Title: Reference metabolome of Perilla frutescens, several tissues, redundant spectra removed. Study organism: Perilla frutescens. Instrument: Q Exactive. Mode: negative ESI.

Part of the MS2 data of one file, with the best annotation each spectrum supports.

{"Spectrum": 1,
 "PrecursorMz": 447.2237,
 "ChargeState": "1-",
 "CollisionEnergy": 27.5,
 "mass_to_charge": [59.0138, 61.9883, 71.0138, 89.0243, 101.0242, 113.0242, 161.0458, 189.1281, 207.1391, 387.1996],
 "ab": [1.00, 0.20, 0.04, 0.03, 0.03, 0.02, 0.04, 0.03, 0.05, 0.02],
 "annotation": ["C2H3O2-", "", "", "", "", "", "", "", "C13H19O2-", ""]}
Result: The ion is C21H35O10-. Class: Prenol lipids.

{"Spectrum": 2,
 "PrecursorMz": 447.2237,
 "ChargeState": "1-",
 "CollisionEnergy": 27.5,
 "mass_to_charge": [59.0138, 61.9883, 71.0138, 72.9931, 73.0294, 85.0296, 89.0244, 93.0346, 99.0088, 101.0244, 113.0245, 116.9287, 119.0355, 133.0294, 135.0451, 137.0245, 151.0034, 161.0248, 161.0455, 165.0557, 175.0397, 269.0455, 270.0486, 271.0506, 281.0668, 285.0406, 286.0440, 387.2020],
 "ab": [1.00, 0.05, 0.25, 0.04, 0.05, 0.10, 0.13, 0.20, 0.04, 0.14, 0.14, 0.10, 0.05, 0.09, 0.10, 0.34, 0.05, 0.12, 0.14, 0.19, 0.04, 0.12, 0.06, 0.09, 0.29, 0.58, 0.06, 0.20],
 "annotation": ["C2H3O2-", "", "C3H3O2-", "C2HO3-", "C3H5O2-", "C4H5O2-", "C3H5O3-", "C6H5O-", "C4H3O3-", "C4H5O3-", "C5H5O3-", "", "C4H7O4-", "C8H5O2-", "C8H7O2-", "C7H5O3-", "", "C9H5O3-", "C6H9O5-", "C9H9O3-", "C10H7O3-", "", "", "", "", "", "", ""]}
Result: The ion is C21H35O10-.

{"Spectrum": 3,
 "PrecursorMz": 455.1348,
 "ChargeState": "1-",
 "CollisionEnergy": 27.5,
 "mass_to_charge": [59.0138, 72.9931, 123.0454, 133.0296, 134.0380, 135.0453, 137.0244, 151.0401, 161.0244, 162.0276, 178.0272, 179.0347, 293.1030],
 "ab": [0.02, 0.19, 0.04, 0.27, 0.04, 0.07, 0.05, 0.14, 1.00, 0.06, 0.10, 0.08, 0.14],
 "annotation": ["", "C2HO3-", "C7H7O2-", "C8H5O2-", "", "C8H7O2-", "C7H5O3-", "C8H7O3-", "C9H5O3-", "", "C9H6O4-•", "C9H7O4-", "C15H17O6-"]}
Result: Ion C24H23O9-, likely [M-H]- of C24H24O9; structure open.

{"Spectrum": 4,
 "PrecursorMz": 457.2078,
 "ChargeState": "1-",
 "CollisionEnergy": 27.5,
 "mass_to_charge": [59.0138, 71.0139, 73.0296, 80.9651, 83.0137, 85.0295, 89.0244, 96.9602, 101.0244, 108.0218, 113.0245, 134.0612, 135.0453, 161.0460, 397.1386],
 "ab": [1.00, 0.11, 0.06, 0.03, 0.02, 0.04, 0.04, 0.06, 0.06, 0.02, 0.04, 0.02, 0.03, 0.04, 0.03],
 "annotation": ["C2H3O2-", "C3H3O2-", "C3H5O2-", "", "", "", "", "", "C4H5O3-", "", "", "", "", "", ""]}
Result: The ion is C22H33O10-.
Candidates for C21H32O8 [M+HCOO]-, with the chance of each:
0.43 CC(=O)OCC1OC(OC(C)C=CC2C(C)=CC(=O)CC2(C)C)C(O)C(O)C1O
0.03 CC(=O)OC1C(OC(C)C=CC2C(C)=CC(=O)CC2(C)C)OC(CO)C(O)C1O (in silico)
0.54 none of these

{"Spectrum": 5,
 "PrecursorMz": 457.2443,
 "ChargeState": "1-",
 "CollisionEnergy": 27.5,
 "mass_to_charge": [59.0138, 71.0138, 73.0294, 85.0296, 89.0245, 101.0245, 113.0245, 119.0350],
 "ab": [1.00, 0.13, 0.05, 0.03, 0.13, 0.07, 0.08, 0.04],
 "annotation": ["C2H3O2-", "C3H3O2-", "C3H5O2-", "", "C3H5O3-", "C4H5O3-", "C5H5O3-", ""]}
Result: Ion C23H37O9-, likely [M-H]- of C23H38O9; structure open.

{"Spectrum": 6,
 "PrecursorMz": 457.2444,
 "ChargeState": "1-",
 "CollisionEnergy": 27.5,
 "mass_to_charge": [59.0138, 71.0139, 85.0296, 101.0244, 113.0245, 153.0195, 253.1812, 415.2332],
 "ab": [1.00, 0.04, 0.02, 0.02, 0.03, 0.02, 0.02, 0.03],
 "annotation": ["C2H3O2-", "C3H3O2-", "", "", "", "", "", ""]}
Result: Ion C23H37O9-, likely [M-H]- of C23H38O9; structure open.

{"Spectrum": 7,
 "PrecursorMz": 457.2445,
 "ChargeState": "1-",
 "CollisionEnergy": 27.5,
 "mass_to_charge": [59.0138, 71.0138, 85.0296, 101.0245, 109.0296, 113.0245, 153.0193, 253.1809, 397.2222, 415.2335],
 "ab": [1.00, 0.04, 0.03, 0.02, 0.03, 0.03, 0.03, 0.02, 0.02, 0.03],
 "annotation": ["C2H3O2-", "C3H3O2-", "", "", "", "", "", "", "", ""]}
Result: Ion C23H37O9-, likely [M-H]- of C23H38O9; structure open.

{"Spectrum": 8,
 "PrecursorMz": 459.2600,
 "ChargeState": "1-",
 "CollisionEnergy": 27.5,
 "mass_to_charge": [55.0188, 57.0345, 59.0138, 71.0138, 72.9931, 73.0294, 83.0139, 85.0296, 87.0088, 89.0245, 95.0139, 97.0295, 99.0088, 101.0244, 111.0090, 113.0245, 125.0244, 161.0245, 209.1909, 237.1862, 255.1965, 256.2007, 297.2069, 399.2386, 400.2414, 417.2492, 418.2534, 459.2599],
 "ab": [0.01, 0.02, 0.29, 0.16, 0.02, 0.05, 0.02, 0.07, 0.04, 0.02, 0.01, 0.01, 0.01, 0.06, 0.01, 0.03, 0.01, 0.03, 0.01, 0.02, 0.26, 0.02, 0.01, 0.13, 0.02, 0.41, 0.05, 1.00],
 "annotation": ["", "C3H5O-", "C2H3O2-", "C3H3O2-", "C2HO3-", "C3H5O2-", "C4H3O2-", "C4H5O2-", "C3H3O3-", "C3H5O3-", "", "", "", "C4H5O3-", "", "C5H5O3-", "", "C9H5O3-", "", "C15H25O2-", "C15H27O3-", "", "", "C21H35O7- loss of C2H4O2", "", "C21H37O8- loss of C2H2O", "", "C23H39O9- precursor"]}
Result: The ion is C23H39O9-.

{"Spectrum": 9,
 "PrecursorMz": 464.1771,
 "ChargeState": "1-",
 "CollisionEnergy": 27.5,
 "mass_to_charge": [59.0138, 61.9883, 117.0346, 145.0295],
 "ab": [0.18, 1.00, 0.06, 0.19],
 "annotation": ["C2H3O2-", "", "C8H5O-", "C9H5O2-"]}
Result: The ion is best explained as C19H30NO12-.

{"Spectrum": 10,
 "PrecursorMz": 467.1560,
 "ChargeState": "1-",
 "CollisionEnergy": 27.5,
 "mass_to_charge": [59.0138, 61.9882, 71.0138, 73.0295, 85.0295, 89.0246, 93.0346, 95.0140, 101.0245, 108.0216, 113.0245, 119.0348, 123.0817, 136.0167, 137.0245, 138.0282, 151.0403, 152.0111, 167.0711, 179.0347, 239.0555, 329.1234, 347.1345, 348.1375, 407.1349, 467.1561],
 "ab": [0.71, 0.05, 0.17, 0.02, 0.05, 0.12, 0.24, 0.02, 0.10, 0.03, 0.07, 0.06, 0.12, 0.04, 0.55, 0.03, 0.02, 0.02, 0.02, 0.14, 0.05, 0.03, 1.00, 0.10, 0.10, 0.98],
 "annotation": ["C2H3O2-", "", "C3H3O2-", "", "C4H5O2-", "C3H5O3-", "C6H5O-", "", "C4H5O3-", "", "C5H5O3-", "C4H7O4-", "C8H11O-", "", "C7H5O3-", "", "", "", "", "C9H7O4-", "", "", "C15H23O9-", "", "C20H23O9- loss of C2H4O2", "C22H27O11- precursor"]}
Result: Ion C22H27O11-, likely [M-H]- of C22H28O11; structure open.

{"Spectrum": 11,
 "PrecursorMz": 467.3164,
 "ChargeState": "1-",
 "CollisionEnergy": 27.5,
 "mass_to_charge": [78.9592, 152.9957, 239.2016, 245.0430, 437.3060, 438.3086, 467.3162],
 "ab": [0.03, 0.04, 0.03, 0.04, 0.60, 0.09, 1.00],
 "annotation": ["", "", "C15H27O2-", "", "C29H41O3- loss of CH2O", "", "C30H43O4- precursor"]}
Result: The ion is C30H43O4-.

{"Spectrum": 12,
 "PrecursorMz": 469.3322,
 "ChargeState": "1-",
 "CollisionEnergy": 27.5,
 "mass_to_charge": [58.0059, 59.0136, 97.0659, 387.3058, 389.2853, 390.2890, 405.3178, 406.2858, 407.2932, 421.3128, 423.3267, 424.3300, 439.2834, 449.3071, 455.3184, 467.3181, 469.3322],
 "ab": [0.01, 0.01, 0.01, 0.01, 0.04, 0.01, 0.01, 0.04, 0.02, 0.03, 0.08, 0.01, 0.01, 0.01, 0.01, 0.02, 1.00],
 "annotation": ["", "C2H3O2-", "C6H9O-", "C29H39- loss of CH6O4", "C28H37O- loss of C2H8O3", "", "C29H41O- loss of CH2O2 + H2O", "", "", "C29H41O2- loss of CH4O2", "C29H43O2- loss of CH2O2", "", "", "", "C29H43O4- loss of CH2", "", "C30H45O4- precursor"]}
Result: The ion is C30H45O4-. Class: Prenol lipids.

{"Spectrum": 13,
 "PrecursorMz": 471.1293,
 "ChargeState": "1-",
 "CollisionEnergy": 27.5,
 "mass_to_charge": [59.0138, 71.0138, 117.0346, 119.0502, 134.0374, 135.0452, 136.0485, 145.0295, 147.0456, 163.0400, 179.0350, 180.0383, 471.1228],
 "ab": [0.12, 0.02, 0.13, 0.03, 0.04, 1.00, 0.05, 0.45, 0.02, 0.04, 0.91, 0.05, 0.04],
 "annotation": ["C2H3O2-", "", "C8H5O-", "", "", "C8H7O2-", "", "C9H5O2-", "", "", "C9H7O4-", "", ""]}
Result: Ion C24H23O10-, likely [M-H]- of C24H24O10; structure open. Class: Cinnamic acids and derivatives.

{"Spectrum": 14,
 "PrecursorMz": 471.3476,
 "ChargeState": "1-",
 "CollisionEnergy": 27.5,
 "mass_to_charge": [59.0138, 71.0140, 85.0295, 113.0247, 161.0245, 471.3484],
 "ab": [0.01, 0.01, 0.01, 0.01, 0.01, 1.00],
 "annotation": ["C2H3O2-", "C3H3O2-", "C4H5O2-", "C5H5O3-", "C9H5O3-", "C30H47O4- precursor"]}
Result: Best ion formula, uncertain: C30H47O4-.

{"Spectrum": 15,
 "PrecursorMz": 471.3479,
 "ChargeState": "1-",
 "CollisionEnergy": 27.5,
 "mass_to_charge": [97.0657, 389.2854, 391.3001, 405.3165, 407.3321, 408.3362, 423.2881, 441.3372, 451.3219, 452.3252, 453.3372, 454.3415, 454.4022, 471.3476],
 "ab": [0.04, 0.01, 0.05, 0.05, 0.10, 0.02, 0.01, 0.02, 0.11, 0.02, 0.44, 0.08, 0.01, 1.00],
 "annotation": ["C6H9O-", "", "", "C29H41O- loss of CH6O3", "C29H43O- loss of CH2O2 + H2O", "", "", "", "", "", "C30H45O3- loss of H2O", "", "", "C30H47O4- precursor"]}
Result: The ion is C30H47O4-. Class: Prenol lipids.

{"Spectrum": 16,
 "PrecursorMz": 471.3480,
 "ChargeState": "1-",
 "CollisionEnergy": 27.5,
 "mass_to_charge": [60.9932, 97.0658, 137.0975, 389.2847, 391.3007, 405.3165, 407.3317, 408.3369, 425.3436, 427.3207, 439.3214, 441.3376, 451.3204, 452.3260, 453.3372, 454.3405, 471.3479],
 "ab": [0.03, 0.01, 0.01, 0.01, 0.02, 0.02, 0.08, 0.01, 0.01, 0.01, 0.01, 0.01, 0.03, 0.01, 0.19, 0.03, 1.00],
 "annotation": ["CHO3-", "C6H9O-", "C9H13O-", "", "C28H39O- loss of C2H8O3", "C29H41O- loss of CH6O3", "C29H43O- loss of CH2O2 + H2O", "", "", "", "", "C29H45O3- loss of CH2O", "", "", "C30H45O3- loss of H2O", "", "C30H47O4- precursor"]}
Result: The ion is C30H47O4-. Class: Prenol lipids.

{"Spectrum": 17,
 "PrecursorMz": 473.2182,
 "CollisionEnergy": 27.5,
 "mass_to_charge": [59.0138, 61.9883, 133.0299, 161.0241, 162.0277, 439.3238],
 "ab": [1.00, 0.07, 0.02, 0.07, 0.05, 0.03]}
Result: Unknown.

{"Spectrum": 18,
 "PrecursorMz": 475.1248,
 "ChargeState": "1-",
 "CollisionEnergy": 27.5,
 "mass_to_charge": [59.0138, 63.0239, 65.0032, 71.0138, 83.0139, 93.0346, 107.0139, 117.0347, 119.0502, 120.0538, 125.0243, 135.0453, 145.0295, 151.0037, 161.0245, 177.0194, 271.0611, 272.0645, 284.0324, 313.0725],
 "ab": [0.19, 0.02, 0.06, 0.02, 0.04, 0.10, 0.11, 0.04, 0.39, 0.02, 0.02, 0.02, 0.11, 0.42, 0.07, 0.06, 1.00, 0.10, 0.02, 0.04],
 "annotation": ["C2H3O2-", "", "C4HO-", "", "", "C6H5O-", "", "C8H5O-", "C8H7O-", "", "", "", "C9H5O2-", "", "C9H5O3-", "C9H5O4-", "C15H11O5-", "", "", "C17H13O6-"]}
Result: Ion C23H23O11-, likely [M-H]- of C23H24O11; structure open. Class: Flavonoids.

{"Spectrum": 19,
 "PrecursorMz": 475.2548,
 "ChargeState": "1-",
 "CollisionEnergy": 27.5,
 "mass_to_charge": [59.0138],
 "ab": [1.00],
 "annotation": ["C2H3O2-"]}
Result: Best ion formula, uncertain: C23H39O10-.

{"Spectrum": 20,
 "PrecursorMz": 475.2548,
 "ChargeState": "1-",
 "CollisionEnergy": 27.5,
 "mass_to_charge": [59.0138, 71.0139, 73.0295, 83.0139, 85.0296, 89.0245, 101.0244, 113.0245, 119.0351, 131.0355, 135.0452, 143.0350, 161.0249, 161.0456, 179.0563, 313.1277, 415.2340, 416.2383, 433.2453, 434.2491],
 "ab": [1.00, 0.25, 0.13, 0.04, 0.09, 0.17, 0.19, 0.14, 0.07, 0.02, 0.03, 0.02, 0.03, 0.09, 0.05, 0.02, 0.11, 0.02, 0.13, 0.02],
 "annotation": ["C2H3O2-", "C3H3O2-", "C3H5O2-", "", "C4H5O2-", "C3H5O3-", "C4H5O3-", "C5H5O3-", "C4H7O4-", "", "", "", "", "C6H9O5-", "C6H11O6-", "", "C21H35O8- loss of C2H4O2", "", "C21H37O9- loss of C2H2O", ""]}
Result: The ion is C23H39O10-.

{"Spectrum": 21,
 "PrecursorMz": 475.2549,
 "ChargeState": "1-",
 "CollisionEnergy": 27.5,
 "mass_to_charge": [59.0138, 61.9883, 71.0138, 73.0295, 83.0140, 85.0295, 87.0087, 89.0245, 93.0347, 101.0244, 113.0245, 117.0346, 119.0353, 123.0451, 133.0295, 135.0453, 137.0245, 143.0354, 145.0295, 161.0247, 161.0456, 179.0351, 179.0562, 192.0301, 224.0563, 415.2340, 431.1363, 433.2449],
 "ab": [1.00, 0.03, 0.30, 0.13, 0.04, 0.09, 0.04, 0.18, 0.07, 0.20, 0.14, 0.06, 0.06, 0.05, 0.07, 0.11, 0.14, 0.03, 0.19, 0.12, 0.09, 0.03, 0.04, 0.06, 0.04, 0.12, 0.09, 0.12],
 "annotation": ["C2H3O2-", "", "C3H3O2-", "C3H5O2-", "", "C4H5O2-", "", "C3H5O3-", "C6H5O-", "C4H5O3-", "C5H5O3-", "C8H5O-", "C4H7O4-", "C7H7O2-", "C8H5O2-", "C8H7O2-", "C7H5O3-", "", "C9H5O2-", "C9H5O3-", "C6H9O5-", "", "", "", "", "C21H35O8- loss of C2H4O2", "", "C21H37O9- loss of C2H2O"]}
Result: The ion is C23H39O10-.

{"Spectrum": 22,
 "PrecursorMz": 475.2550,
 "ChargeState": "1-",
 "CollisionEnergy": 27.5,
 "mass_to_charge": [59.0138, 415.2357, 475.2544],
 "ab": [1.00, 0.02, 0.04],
 "annotation": ["C2H3O2-", "", "C23H39O10- precursor"]}
Result: Best ion formula, uncertain: C23H39O10-.
